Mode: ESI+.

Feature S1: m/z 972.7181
57.0703 : 3
71.0858 : 2
81.0700 : 1
85.1012 : 1
89.0597 : 2
95.0854 : 2
109.1012 : 1
133.0858 : 1
171.1380 : 4
199.1692 : 25 (C12H23O2+)
200.1727 : 1
227.2007 : 100 (C14H27O2+)
228.2039 : 5
255.2316 : 22 (C16H31O2+)
256.2353 : 1
271.2265 : 1
283.2626 : 3
Call: Likely formula C50H98O16 ([M+NH4]+, ion C50H102NO16+). Confidence 0.94. Elutes at 9.3 min.
Ranked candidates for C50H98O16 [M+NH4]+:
CCCCCCCCCCCC(=O)OCCOCCOCCOCCOCCOCCOCCOCCOCCOCCOCCOCCOCCOC(=O)CCCCCCCCCCC: 0.30
CCCCCCCCCCCCCC(=O)OCCOCCOCCOCCOCCOCCOCCOCCOCCOCCOCCOCCOCCOC(=O)CCCCCCCCC (in silico): 0.08
none of these: 0.62

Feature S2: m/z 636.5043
57.0703 : 5 (C4H9+)
67.0545 : 1
71.0858 : 2
81.0700 : 1
85.1013 : 1
95.0855 : 2
109.1011 : 2
171.1379 : 100 (C10H19O2+)
172.1413 : 4
199.1691 : 56 (C12H23O2+)
200.1725 : 3
227.2006 : 53 (C14H27O2+)
228.2041 : 3
255.2316 : 89 (C16H31O2+)
256.2349 : 6
Call: Likely formula C34H66O9 ([M+NH4]+, ion C34H70NO9+). Confidence 0.98. Elutes at 9.1 min.
Ranked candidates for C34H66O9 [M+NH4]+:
CCCCCCCCCCCCCC(=O)OCCOCCOCCOCCOCCOCCOC(=O)CCCCCCC (in silico): 0.20
CCCCCCCCCCCC(=O)OCCOCCOCCOCCOCCOCCOC(=O)CCCCCCCCC: 0.03
none of these: 0.77

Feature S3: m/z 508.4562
57.0703 : 18 (C4H9+)
69.0702 : 2
71.0858 : 22 (C5H11+)
73.0651 : 4
83.0856 : 4
85.1012 : 18 (C6H13+)
87.0443 : 2
89.0597 : 100
97.1011 : 6 (C7H13+)
99.1166 : 2
107.0703 : 3
111.1168 : 3
125.1325 : 2
133.0859 : 51
151.0965 : 3
177.1120 : 10
195.1229 : 3
239.1488 : 15 (C10H23O6+)
341.3419 : 2
447.3461 : 3
491.4306 : 13 (C28H59O6+)
508.4511 : 2 (C28H62NO6+ (precursor))
Call: Likely formula C28H58O6 ([M+NH4]+, ion C28H62NO6+). Class: Organooxygen compounds. Confidence 0.92. Elutes at 9.0 min.
Ranked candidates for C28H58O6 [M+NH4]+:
2-[2-[2-[2-(2-octadecoxyethoxy)ethoxy]ethoxy]ethoxy]ethanol, CCCCCCCCCCCCCCCCCCOCCOCCOCCOCCOCCO: 0.49
none of these: 0.51

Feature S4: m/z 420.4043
57.0704 : 28 (C4H9+)
69.0701 : 2
71.0858 : 33 (C5H11+)
72.0890 : 2
73.0650 : 1
83.0856 : 2
85.1013 : 24 (C6H13+)
86.1046 : 2
89.0597 : 100
90.0629 : 2
97.1012 : 4 (C7H13+)
107.0705 : 8 (C4H11O3+)
111.1169 : 1
133.0859 : 26
149.0233 : 11
150.0265 : 2
151.0965 : 59 (C6H15O4+)
227.2001 : 4
403.3781 : 8 (C24H51O4+)
Call: Likely formula C24H50O4 ([M+NH4]+, ion C24H54NO4+). Class: Organooxygen compounds. Confidence 0.99. Elutes at 9.1 min.
Ranked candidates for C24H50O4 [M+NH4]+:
2-[2-(2-octadecoxyethoxy)ethoxy]ethanol, CCCCCCCCCCCCCCCCCCOCCOCCOCCO: 0.46
CC(C)CCCCCCCCCCCCCCCOCCOCCOCCO (in silico): 0.06
none of these: 0.48

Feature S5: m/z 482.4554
50.0245 : 2
82.0651 : 5 (C5H8N+)
177.8508 : 2
180.8899 : 2
210.0453 : 2
227.2008 : 17 (C14H27O2+)
252.2683 : 10 (C17H34N+)
264.2682 : 100 (C18H34N+)
265.2693 : 4
280.2991 : 2
282.2784 : 11 (C18H36NO+)
292.2995 : 24 (C20H38N+)
464.4490 : 3
Call: Level 3: Cer 18:1;O2/12:0 | C30H59NO3 | [M+H]+. Elutes at 9.3 min.

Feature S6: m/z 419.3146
57.0704 : 45 (C4H9+)
71.0858 : 99 (C5H11+)
72.0892 : 2
85.1013 : 61 (C6H13+)
86.1045 : 2
127.1483 : 3
149.0234 : 100 (C8H5O3+)
150.0266 : 3
167.0338 : 6 (C8H7O4+)
Call: Formula only (level 4): ion C26H43O4+; adduct uncertain. Elutes at 9.2 min.

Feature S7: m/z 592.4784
57.0703 : 5 (C4H9+)
59.0496 : 4 (C3H7O+)
71.0857 : 3
81.0699 : 2
85.1013 : 1
95.0855 : 2
109.1011 : 2
171.1380 : 100 (C10H19O2+)
172.1413 : 4
199.1692 : 75 (C12H23O2+)
200.1726 : 4
227.2007 : 73 (C14H27O2+)
228.2039 : 4
255.2317 : 97 (C16H31O2+)
256.2350 : 7
Call: Likely formula C32H62O8 ([M+NH4]+, ion C32H66NO8+). Class: Glycerolipids. Confidence 0.95. Elutes at 9.2 min.
Ranked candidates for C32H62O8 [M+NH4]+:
CCCCCCCCCCCCCC(=O)OCCOCCOCCOCCOCCOC(=O)CCCCCCC (in silico): 0.20
CCCCCCCCCCCC(=O)OCCOCCOCCOCCOCCOC(=O)CCCCCCCCC: 0.04
none of these: 0.76

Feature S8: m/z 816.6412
57.0703 : 25 (C4H9+)
59.0496 : 8 (C3H7O+)
69.0702 : 4 (C5H9+)
71.0858 : 24 (C5H11+)
73.0651 : 10 (C4H9O+)
81.0701 : 2
83.0857 : 5 (C6H11+)
85.1013 : 16 (C6H13+)
87.0441 : 11 (C4H7O2+)
89.0597 : 100 (C4H9O2+)
97.1012 : 8 (C7H13+)
111.1168 : 3
117.0910 : 11 (C6H13O2+)
131.0702 : 5 (C6H11O3+)
133.0859 : 50
177.1121 : 15 (C8H17O4+)
221.1386 : 2
227.2007 : 3
311.2943 : 4 (C20H39O2+)
312.2975 : 5
341.3416 : 2
447.3458 : 4
Call: Likely formula C42H86O13 ([M+NH4]+, ion C42H90NO13+). Class: Organooxygen compounds. Confidence 0.96. Elutes at 8.9 min.
Ranked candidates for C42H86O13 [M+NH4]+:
CCCCCCCCCCCCCCCCCCOCCOCCOCCOCCOCCOCCOCCOCCOCCOCCOCCOCCO: 0.49
none of these: 0.51

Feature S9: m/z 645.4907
57.0703 : 1 (C4H9+)
59.0496 : 3 (C3H7O+)
81.0702 : 1 (C6H9+)
89.0595 : 2
93.0701 : 1 (C7H9+)
95.0856 : 1 (C7H11+)
109.1010 : 1 (C8H13+)
133.0858 : 1
171.1385 : 1 (C10H19O2+)
227.1996 : 2 (C14H27O2+)
311.2935 : 4 (C20H39O2+)
312.2987 : 1
554.4187 : 1
645.4933 : 100 (C34H70NaO9+ (precursor))
Call: Likely formula C34H70O9 ([M+Na]+, ion C34H70NaO9+). Class: Organooxygen compounds. This ion alone may not settle the call. Confidence 0.92. Elutes at 9.0 min.

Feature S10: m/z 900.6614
57.0703 : 8 (C4H9+)
67.0545 : 2
69.0701 : 1
71.0857 : 4 (C5H11+)
73.0286 : 2
73.0650 : 1
81.0699 : 3
85.1012 : 2
89.0597 : 5 (C4H9O2+)
95.0854 : 5 (C7H11+)
109.1011 : 2
133.0858 : 2
171.1379 : 73 (C10H19O2+)
172.1412 : 3
199.1691 : 100 (C12H23O2+)
200.1725 : 5
227.2005 : 93 (C14H27O2+)
228.2039 : 6
243.1949 : 1
255.2315 : 63 (C16H31O2+)
256.2348 : 4
271.2261 : 1
Call: Likely formula C46H90O15 ([M+NH4]+, ion C46H94NO15+). Confidence 0.97. Elutes at 8.9 min.
Ranked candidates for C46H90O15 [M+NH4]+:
CCCCCCCCCCCC(=O)OCCOCCOCCOCCOCCOCCOCCOCCOCCOCCOCCOCCOC(=O)CCCCCCCCC: 0.48
CCCCCCCCCCCCCC(=O)OCCOCCOCCOCCOCCOCCOCCOCCOCCOCCOCCOCCOC(=O)CCCCCCC (in silico): 0.08
none of these: 0.44

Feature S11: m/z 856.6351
57.0703 : 7 (C4H9+)
67.0546 : 2
69.0701 : 1
71.0857 : 3
73.0286 : 1
81.0700 : 2
85.1012 : 2
89.0597 : 4
95.0854 : 3
109.1012 : 2
133.0858 : 2
171.1379 : 100 (C10H19O2+)
172.1412 : 4
199.1691 : 67 (C12H23O2+)
200.1726 : 3
215.1640 : 1
227.2006 : 62 (C14H27O2+)
228.2039 : 3
255.2316 : 83 (C16H31O2+)
256.2348 : 6
Call: Likely formula C44H86O14 ([M+NH4]+, ion C44H90NO14+). Confidence 0.99. Elutes at 8.9 min.
Ranked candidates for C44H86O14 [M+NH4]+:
CCCCCCCCCCCC(=O)OCCOCCOCCOCCOCCOCCOCCOCCOCCOCCOCCOC(=O)CCCCCCCCC: 0.25
CCCCCCCCCCCCCC(=O)OCCOCCOCCOCCOCCOCCOCCOCCOCCOCCOCCOC(=O)CCCCCCC (in silico): 0.16
none of these: 0.59

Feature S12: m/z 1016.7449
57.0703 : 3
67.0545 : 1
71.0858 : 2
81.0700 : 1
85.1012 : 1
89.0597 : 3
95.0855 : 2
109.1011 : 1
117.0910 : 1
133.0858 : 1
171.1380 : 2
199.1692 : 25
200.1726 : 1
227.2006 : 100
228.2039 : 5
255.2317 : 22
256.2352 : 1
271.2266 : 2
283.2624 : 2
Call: No confident match or formula. Elutes at 9.2 min.

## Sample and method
Species: Homo sapiens
Instrument: Q Exactive
Study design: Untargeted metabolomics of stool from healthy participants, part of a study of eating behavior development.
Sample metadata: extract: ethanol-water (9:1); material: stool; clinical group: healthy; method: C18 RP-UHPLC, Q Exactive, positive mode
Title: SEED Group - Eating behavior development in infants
